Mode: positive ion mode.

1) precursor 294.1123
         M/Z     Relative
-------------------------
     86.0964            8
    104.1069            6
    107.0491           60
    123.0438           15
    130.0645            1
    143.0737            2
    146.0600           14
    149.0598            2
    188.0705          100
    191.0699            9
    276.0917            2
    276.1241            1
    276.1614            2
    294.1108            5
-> Ion formula probably C18H16NO3+. It comes off at 10.4 min.

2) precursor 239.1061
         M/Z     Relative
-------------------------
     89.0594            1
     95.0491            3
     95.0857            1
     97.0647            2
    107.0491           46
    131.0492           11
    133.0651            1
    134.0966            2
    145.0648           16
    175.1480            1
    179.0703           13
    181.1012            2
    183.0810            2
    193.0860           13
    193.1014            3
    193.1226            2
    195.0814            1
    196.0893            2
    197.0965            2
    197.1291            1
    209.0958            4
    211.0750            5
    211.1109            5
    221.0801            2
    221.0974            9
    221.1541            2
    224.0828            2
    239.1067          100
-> The ion is C16H15O2+. It comes off at 10.5 min.

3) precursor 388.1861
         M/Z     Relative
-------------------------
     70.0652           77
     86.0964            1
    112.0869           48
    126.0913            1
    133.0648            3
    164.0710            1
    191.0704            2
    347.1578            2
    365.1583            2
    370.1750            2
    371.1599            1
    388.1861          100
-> Formula only (level 4): C20H25N3O5, [M+H]+. It comes off at 10.5 min.

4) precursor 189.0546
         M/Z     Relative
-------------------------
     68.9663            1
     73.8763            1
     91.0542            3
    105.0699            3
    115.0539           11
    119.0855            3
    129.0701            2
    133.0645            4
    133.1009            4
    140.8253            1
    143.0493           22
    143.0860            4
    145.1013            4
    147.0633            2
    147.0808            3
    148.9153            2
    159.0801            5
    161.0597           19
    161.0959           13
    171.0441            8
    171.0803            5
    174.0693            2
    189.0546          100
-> The ion is C11H9O3+. It comes off at 10.5 min.

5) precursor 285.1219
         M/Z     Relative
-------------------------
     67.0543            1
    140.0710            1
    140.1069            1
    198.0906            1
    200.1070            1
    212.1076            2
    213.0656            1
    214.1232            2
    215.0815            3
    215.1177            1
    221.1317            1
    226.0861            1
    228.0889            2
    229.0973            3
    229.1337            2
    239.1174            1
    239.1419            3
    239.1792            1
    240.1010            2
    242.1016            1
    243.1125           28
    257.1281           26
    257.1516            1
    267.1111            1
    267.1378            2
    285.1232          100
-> The ion is C16H17N2O3+. It comes off at 10.6 min.
Ranked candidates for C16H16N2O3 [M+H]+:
- CCCc1cc(=O)[nH]c2c1C(=O)C1=C(NC=CC1C)C2=O: 0.06
- CCC1=C(C)C(=O)n2c1cc1c(C)c(C=O)c(C)n1c2=O: 0.04
- other: 0.90

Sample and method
Species: Homo sapiens
Extract: wet
Treatment: omnivore diet
Method: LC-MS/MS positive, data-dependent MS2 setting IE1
Material: stool
Title: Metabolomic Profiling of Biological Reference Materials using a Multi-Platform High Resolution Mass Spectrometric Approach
